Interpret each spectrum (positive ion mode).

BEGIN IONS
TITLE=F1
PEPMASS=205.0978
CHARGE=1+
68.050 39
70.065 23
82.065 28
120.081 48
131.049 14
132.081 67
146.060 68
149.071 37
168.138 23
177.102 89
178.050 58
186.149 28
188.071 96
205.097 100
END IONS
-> Likely formula C11H12N2O2 ([M+H]+, ion C11H13N2O2+). RT 89 s.
Peak assignments: m/z 68.050 C4H6N+ loss of C7H7NO2; m/z 70.065 C4H8N+ loss of C7H5NO2; m/z 82.065 C5H8N+ loss of C6H5NO2; m/z 120.081 C8H10N+ loss of C3H3NO2; m/z 131.049 C9H7O+ loss of C2H6N2O; m/z 132.081 C9H10N+ loss of C2H3NO2; m/z 146.060 C9H8NO+ loss of C2H5NO; m/z 149.071 C8H9N2O+ loss of C3H4O; m/z 177.102 C10H13N2O+ loss of CO; m/z 188.071 C11H10NO2+ loss of NH3; m/z 205.097 C11H13N2O2+ precursor
Structure candidates, most likely first: Tryptophan, NC(Cc1c[nH]c2ccccc12)C(=O)O as [M+H]+ 0.20; 7,11-diazatricyclo[7.3.1.02,7]trideca-2,4-diene-6,10-dione, O=c1cccc2n1CC1CC2CN=C1O as [M+H]+ 0.06; Glycyl-phenylalanine, NCC(=O)NC(Cc1ccccc1)C(=O)O as [M+H-H2O]+ 0.06; O=C1CNC(=O)C(Cc2ccccc2)N1 as [M+H]+ 0.05; 6-hydroxy-2,3,4,4a,9,9a-hexahydropyrido[3,4-b]indol-1-one, O=C1NCCC2c3cc(O)ccc3NC12 as [M+H]+ 0.04; something else 0.59

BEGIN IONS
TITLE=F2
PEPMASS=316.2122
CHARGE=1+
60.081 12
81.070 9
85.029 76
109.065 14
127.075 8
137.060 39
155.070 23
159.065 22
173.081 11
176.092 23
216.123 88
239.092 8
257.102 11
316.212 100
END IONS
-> [M+H]+ of CAR 9:1;O, C16H29NO5 (rule-based lipid annotation). RT 92 s.
Peak assignments: m/z 60.081 C3H10N+; m/z 81.070 C6H9+; m/z 85.029 C4H5O2+; m/z 109.065 C7H9O+; m/z 127.075 C7H11O2+ loss of C9H19NO3; m/z 137.060 C8H9O2+ loss of C8H21NO3; m/z 155.070 C8H11O3+ loss of C8H19NO2; m/z 159.065 C7H11O4+ loss of C9H19NO; m/z 173.081 C8H13O4+ loss of C8H17NO; m/z 176.092 C7H14NO4+ loss of C9H16O; m/z 216.123 C10H18NO4+ loss of C6H12O; m/z 316.212 C16H30NO5+ precursor

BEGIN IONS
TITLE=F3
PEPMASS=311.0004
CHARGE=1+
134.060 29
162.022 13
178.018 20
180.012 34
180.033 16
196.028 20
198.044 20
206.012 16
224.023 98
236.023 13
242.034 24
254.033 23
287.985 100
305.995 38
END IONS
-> Unknown. RT 88 s.

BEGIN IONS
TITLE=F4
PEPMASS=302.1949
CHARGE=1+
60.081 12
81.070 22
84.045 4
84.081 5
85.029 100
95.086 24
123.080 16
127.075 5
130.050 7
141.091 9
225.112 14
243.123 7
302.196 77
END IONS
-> Lipid: CAR 8:1;O (C15H27NO5, [M+H]+). Only the carbons, unsaturation and extra oxygens of the chain are known. RT 89 s.
Peak assignments: m/z 60.081 C3H10N+; m/z 81.070 C6H9+; m/z 84.045 C4H6NO+; m/z 84.081 C5H10N+; m/z 85.029 C4H5O2+; m/z 95.086 C7H11+; m/z 123.080 C8H11O+ loss of C7H17NO4; m/z 127.075 C7H11O2+ loss of C8H17NO3; m/z 130.050 C5H8NO3+ loss of C10H20O2; m/z 141.091 C8H13O2+ loss of C7H15NO3; m/z 225.112 C12H17O4+ loss of C3H11NO; m/z 243.123 C12H19O5+ loss of C3H9N; m/z 302.196 C15H28NO5+ precursor

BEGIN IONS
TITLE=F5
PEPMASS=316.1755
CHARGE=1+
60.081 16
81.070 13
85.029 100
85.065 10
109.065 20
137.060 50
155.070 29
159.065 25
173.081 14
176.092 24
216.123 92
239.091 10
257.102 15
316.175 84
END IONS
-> [M+H]+ of CAR 8:2;O2, C15H25NO6 (rule-based lipid annotation). RT 91 s.
Peak assignments: m/z 60.081 C3H10N+; m/z 81.070 C6H9+; m/z 85.029 C4H5O2+; m/z 85.065 C5H9O+; m/z 109.065 C7H9O+; m/z 137.060 C8H9O2+ loss of C7H17NO4; m/z 155.070 C8H11O3+ loss of C7H15NO3; m/z 159.065 C7H11O4+ loss of C8H15NO2; m/z 173.081 C8H13O4+ loss of C7H13NO2; m/z 176.092 C7H14NO4+ loss of C8H12O2; m/z 216.123 C10H18NO4+ loss of C5H8O2; m/z 239.091 C12H15O5+ loss of C3H11NO; m/z 257.102 C12H17O6+ loss of C3H9N; m/z 316.175 C15H26NO6+ precursor

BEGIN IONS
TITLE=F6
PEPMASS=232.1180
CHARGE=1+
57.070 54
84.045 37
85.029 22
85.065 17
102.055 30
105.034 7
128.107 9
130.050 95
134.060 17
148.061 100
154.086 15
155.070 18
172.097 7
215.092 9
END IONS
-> Likely formula C10H17NO5 ([M+H]+, ion C10H18NO5+). RT 90 s.
Peak assignments: m/z 57.070 C4H9+ loss of C6H9NO5; m/z 84.045 C4H6NO+ loss of C6H12O4; m/z 85.029 C4H5O2+ loss of C6H13NO3; m/z 85.065 C5H9O+ loss of C5H9NO4; m/z 102.055 C4H8NO2+ loss of C6H10O3; m/z 105.034 C7H5O+ loss of C3H13NO4; m/z 128.107 C7H14NO+ loss of C3H4O4; m/z 130.050 C5H8NO3+ loss of C5H10O2; m/z 134.060 C8H8NO+ loss of C2H10O4; m/z 148.061 C5H10NO4+ loss of C5H8O; m/z 154.086 C8H12NO2+ loss of C2H6O3; m/z 155.070 C8H11O3+ loss of C2H7NO2; m/z 172.097 C8H14NO3+ loss of C2H4O2; m/z 215.092 C10H15O5+ loss of NH3
Structure candidates for C10H17NO5 [M+H]+, most likely first: CC(C)CC(=O)NC(CCC(=O)O)C(=O)O 0.18; 2-(2-methylbutanoylamino)pentanedioic acid, CCC(C)C(=O)NC(CCC(=O)O)C(=O)O 0.10; something else 0.72

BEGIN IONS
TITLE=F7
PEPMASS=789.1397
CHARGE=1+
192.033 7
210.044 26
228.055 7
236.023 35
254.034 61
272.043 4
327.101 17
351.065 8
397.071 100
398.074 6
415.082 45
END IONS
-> Unknown. RT 91 s.

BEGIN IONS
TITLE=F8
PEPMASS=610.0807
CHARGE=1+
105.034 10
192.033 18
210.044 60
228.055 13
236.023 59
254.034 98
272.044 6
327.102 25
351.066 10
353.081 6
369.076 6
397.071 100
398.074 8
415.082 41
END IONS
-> No annotation. RT 91 s.

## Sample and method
Organism: Homo sapiens
MS platform: Q Exactive
Study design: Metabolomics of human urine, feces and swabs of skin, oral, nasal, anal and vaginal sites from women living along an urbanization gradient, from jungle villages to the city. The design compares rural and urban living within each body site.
Sample metadata: method: C18 positive ESI, Q Exactive; clinical group: healthy; extract: methanol; material: urine
Project: Amerindians UrbanizationGradient
